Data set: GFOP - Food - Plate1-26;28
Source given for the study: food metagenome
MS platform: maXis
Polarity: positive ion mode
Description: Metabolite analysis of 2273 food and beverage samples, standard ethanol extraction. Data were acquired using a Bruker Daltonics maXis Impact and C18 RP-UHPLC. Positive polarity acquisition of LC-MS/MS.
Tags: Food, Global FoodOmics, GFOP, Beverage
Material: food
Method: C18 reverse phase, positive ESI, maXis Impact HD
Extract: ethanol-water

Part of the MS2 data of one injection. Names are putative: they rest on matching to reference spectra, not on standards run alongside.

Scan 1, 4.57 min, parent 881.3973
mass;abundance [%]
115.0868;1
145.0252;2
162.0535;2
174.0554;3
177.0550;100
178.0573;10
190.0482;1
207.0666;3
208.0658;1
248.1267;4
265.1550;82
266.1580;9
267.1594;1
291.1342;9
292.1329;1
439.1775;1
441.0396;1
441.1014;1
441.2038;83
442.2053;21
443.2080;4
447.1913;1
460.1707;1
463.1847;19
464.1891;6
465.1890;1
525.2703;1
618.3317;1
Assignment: Composition C48H57N4O12+; not identified further. Estimated probability 0.97.
Assigned peaks: 177.0550: C10H9O3+; 265.1550: C14H21N2O3+; 291.1342: C15H19N2O4+; 441.2038: C24H29N2O6+

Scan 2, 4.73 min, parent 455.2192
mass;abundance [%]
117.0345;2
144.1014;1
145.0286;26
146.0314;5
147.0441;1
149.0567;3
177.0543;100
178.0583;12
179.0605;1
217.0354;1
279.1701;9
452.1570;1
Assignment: Likely formula C25H30N2O6 ([M+H]+, ion C25H31N2O6+). Estimated probability 0.99.
Assigned peaks: 145.0286: C9H5O2+; 177.0543: C10H9O3+; 279.1701: C15H23N2O3+ loss of C10H8O3
Ranked candidates for C25H30N2O6 [M+H]+: COc1cc(C=CC(=O)NCCCCCNC(=O)C=Cc2ccc(O)c(OC)c2)ccc1O (in silico), p=21%; none of these, p=79%

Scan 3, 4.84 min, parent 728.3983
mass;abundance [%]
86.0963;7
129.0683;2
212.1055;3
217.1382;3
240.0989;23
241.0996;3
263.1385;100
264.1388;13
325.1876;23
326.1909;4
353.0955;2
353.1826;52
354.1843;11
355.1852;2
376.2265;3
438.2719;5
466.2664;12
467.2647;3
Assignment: Likely formula C36H53N7O9 ([M+H]+, ion C36H54N7O9+). Class: Polypeptides. Estimated probability 0.96.
Assigned peaks: 86.0963: C5H12N+; 264.1388: C18H18NO+; 466.2664: C22H36N5O6+
Ranked candidates for C36H53N7O9 [M+H]+: CCC(C)C(NC(=O)C(CCC(N)=O)NC(=O)C1CCC(=O)N1)C(=O)NC(C(=O)N1CCCC1C(=O)NC(Cc1ccccc1)C(=O)O)C(C)CC (in silico), p=10%; none of these, p=90%

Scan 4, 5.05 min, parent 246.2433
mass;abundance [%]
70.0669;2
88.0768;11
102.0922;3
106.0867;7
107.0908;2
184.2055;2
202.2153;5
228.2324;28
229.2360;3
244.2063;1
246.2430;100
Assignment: Composition C14H32NO2+; not identified further. Estimated probability 1.00.
Assigned peaks: 184.2055: C12H26N+ loss of C2H6O2; 228.2324: C14H30NO+ loss of H2O; 246.2430: C14H32NO2+ (precursor)

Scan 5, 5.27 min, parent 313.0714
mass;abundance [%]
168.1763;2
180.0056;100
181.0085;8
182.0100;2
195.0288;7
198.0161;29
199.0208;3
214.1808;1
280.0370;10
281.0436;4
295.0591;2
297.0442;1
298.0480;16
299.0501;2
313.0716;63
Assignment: Likely formula C17H12O6 ([M+H]+, ion C17H13O6+). Estimated probability 1.00.
Assigned peaks: 195.0288: C9H7O5+ loss of C8H6O; 198.0161: C8H6O6+•; 298.0480: C16H10O6+•; 313.0716: C17H13O6+ (precursor)
Ranked candidates for C17H12O6 [M+H]+: Betavulgarin, COc1c2c(cc3occ(-c4ccccc4O)c(=O)c13)OCO2, p=49%; none of these, p=51%

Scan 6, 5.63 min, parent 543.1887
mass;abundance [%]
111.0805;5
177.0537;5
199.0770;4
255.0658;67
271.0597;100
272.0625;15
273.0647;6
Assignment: Unknown.

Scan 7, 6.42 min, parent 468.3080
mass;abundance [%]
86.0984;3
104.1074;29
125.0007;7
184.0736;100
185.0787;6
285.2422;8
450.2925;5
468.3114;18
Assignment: lysophosphatidylcholine; LPC 14:0; C22H46NO7P; [M+H]+. Branching and the place of the chain on the backbone are not determined.
Assigned peaks: 104.1074: C5H14NO+; 125.0007: C2H6O4P+; 184.0736: C5H15NO4P+; 285.2422: C17H33O3+ loss of C5H14NO4P; 468.3114: C22H47NO7P+ (precursor)

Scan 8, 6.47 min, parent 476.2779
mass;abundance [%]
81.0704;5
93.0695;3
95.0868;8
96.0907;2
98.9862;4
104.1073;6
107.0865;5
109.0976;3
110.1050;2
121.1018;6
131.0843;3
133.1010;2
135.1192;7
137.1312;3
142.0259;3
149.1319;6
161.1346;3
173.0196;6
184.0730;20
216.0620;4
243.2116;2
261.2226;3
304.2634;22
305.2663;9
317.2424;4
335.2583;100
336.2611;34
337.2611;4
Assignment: Composition C23H43NO7P+; not identified further. Estimated probability 1.00.
Assigned peaks: 81.0704: C6H9+; 104.1073: C5H14NO+; 107.0865: C8H11+; 121.1018: C9H13+; 149.1319: C11H17+; 184.0730: C5H15NO4P+; 304.2634: C20H34NO+ loss of C3H9O6P; 335.2583: C21H35O3+ loss of C2H8NO4P

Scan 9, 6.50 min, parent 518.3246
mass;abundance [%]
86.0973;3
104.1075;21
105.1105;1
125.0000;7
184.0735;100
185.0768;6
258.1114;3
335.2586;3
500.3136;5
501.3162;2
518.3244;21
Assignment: Lipid: LPC 18:3 (C26H48NO7P, [M+H]+). The chain is known only by its carbons and double bonds.
Assigned peaks: 104.1075: C5H14NO+; 125.0000: C2H6O4P+; 184.0735: C5H15NO4P+; 500.3136: C26H47NO6P+ loss of H2O; 518.3244: C26H49NO7P+ (precursor)

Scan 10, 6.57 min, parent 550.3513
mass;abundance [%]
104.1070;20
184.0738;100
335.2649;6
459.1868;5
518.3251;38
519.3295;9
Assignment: Composition C27H53NO8P+; not identified further. Estimated probability 0.99.
Assigned peaks: 104.1070: C5H14NO+; 184.0738: C5H15NO4P+; 518.3251: C26H49NO7P+ loss of CH4O

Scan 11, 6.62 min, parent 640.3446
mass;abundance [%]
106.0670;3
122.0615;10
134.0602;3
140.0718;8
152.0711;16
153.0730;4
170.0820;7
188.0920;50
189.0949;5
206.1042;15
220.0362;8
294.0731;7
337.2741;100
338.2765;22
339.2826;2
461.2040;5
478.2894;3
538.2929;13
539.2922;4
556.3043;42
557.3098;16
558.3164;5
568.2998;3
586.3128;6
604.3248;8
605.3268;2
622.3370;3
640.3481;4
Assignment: Likely formula C29H54NO12P ([M+H]+, ion C29H55NO12P+). Estimated probability 0.98.
Assigned peaks: 140.0718: C7H10NO2+; 152.0711: C8H10NO2+; 170.0820: C8H12NO3+; 188.0920: C8H14NO4+; 294.0731: C10H17NO7P+; 337.2741: C21H37O3+; 538.2929: C28H45NO7P+ loss of CH10O5; 556.3043: C28H47NO8P+ loss of CH8O4; 604.3248: C29H51NO10P+ loss of 2 H2O; 640.3481: C29H55NO12P+ (precursor)
Ranked candidates for C29H54NO12P [M+H]+: CCCCCC=CCC=CCCCCCCCC(=O)OCC(O)COP(=O)(O)OCCNCC1(O)OCC(O)C(O)C1O, p=44%; CCCCCC=CCC=CCCCCCCCC(=O)OC(CO)COP(=O)(O)OCCNCC1(O)OCC(O)C(O)C1O, p=27%; Hexosyl LPE 18:2, CCCCCC=CCC=CCCCCCCCC(=O)OC(CO)COP(=O)(O)OCCNC1OC(CO)C(O)C(O)C1O, p=6%; none of these, p=23%

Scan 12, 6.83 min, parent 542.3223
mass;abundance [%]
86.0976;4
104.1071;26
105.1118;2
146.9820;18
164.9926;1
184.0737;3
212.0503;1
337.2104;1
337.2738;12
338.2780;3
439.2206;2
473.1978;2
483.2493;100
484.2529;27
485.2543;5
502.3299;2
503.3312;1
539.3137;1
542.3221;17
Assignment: Likely formula C26H50NO7P ([M+Na]+, ion C26H50NNaO7P+). Class: Glycerophospholipids. Estimated probability 0.99.
Assigned peaks: 86.0976: C5H12N+; 104.1071: C5H14NO+; 146.9820: C2H5NaO4P+; 337.2738: C21H37O3+; 483.2493: C23H41NaO7P+ loss of C3H9N; 542.3221: C26H50NNaO7P+ (precursor)

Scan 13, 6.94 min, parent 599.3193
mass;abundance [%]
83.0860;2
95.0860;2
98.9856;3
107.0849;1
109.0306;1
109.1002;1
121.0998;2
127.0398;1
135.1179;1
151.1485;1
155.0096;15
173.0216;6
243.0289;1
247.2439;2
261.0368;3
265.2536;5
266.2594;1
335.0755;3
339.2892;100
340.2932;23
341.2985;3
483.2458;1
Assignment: Likely formula C27H51O12P ([M+H]+, ion C27H52O12P+). Class: Glycerophospholipids. Estimated probability 0.99.
Assigned peaks: 173.0216: C3H10O6P+; 265.2536: C18H33O+; 339.2892: C21H39O3+

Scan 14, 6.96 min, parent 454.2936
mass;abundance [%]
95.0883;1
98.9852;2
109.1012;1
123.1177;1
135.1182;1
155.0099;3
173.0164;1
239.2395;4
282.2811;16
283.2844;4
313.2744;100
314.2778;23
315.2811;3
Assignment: Lipid: LPE 16:0 (C21H44NO7P, [M+H]+).
Assigned peaks: 313.2744: C19H37O3+ loss of C2H8NO4P

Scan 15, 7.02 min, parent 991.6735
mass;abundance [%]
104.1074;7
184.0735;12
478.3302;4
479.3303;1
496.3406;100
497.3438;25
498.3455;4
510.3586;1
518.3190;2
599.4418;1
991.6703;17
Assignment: Composition C48H101N2O14P2+; not identified further. Estimated probability 0.98.
Assigned peaks: 104.1074: C5H14NO+; 184.0735: C5H15NO4P+; 478.3302: C24H49NO6P+; 496.3406: C24H51NO7P+; 991.6703: C48H101N2O14P2+ (precursor)

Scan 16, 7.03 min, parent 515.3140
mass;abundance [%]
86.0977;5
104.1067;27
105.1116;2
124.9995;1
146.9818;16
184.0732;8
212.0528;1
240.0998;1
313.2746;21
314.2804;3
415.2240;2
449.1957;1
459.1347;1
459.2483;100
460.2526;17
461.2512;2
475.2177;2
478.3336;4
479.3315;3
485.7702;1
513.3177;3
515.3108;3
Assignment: No annotation.

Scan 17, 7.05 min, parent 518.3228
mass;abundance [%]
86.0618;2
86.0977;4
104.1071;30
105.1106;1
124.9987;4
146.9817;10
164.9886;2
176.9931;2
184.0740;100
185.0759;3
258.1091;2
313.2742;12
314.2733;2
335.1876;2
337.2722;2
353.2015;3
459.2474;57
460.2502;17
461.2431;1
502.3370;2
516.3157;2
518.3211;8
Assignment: Composition C24H50NNaO7P+; not identified further. Class: Glycerophospholipids. Estimated probability 1.00.
Assigned peaks: 104.1071: C5H14NO+; 146.9817: C2H5NaO4P+; 313.2742: C19H37O3+; 459.2474: C21H41NaO7P+ loss of C3H9N

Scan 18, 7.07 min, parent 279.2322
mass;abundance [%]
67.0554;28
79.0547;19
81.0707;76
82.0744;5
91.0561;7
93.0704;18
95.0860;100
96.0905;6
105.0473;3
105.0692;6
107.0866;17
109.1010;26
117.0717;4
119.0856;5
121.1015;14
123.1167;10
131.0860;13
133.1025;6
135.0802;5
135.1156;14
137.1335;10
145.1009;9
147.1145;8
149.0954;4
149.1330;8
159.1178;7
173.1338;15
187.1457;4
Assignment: Composition C18H31O2+; not identified further. Estimated probability 1.00.
Assigned peaks: 79.0547: C6H7+; 81.0707: C6H9+ loss of C12H22O2; 93.0704: C7H9+ loss of C11H22O2; 95.0860: C7H11+ loss of C11H20O2; 105.0692: C8H9+ loss of C10H22O2; 107.0866: C8H11+ loss of C10H20O2; 109.1010: C8H13+ loss of C10H18O2; 119.0856: C9H11+ loss of C9H20O2; 121.1015: C9H13+ loss of C9H18O2; 123.1167: C9H15+ loss of C9H16O2; 131.0860: C10H11+ loss of C8H20O2; 135.0802: C9H11O+ loss of C9H20O; 137.1335: C10H17+ loss of C8H14O2; 145.1009: C11H13+ loss of C7H18O2; 149.0954: C10H13O+ loss of C8H18O; 149.1330: C11H17+ loss of C7H14O2

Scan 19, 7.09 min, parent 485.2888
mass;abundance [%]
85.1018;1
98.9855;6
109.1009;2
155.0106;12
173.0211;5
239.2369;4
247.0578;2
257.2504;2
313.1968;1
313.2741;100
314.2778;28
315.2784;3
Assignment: Lipid LPG 16:0 (C22H45O9P, [M+H]+), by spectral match. Branching and the place of the chain on the backbone are not determined.
Assigned peaks: 109.1009: C8H13+; 155.0106: C3H8O5P+; 173.0211: C3H10O6P+; 239.2369: C16H31O+; 247.0578: C6H16O8P+; 313.2741: C19H37O3+ loss of C3H9O6P

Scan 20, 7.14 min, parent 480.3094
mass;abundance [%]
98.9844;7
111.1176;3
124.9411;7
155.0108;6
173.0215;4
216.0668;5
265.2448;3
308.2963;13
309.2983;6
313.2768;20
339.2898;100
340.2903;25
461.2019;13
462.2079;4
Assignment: LPE 18:1, C23H46NO7P, [M+H]+; lysophosphatidylethanolamine by its class-specific fragments.
Assigned peaks: 98.9844: H4O4P+; 155.0108: C3H8O5P+; 308.2963: C20H38NO+ loss of C3H9O6P; 313.2768: C22H35N+•; 339.2898: C21H39O3+ loss of C2H8NO4P

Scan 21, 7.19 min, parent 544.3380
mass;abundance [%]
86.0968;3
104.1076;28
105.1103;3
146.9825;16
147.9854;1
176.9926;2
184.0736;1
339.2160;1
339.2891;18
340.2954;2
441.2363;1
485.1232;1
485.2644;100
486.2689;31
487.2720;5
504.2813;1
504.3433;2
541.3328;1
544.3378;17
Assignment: Likely formula C26H52NO7P ([M+Na]+, ion C26H52NNaO7P+). Class: Glycerophospholipids. Estimated probability 0.99.
Assigned peaks: 104.1076: C5H14NO+; 146.9825: C2H5NaO4P+; 485.2644: C23H43NaO7P+ loss of C3H9N; 544.3378: C26H52NNaO7P+ (precursor)

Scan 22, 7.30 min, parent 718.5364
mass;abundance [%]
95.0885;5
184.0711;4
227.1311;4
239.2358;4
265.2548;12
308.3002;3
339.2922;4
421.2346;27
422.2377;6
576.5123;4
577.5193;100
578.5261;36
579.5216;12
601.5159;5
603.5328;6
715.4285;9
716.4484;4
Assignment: Lipid: PE 34:1 (C39H76NO8P, [M+H]+). Only the total of carbons and double bonds is known.
Assigned peaks: 421.2346: C20H38O7P+; 576.5123: C33H71NO4P+ loss of C6H6O4; 577.5193: C37H69O4+ loss of C2H8NO4P; 578.5261: C33H73NO4P+ loss of C6H4O4
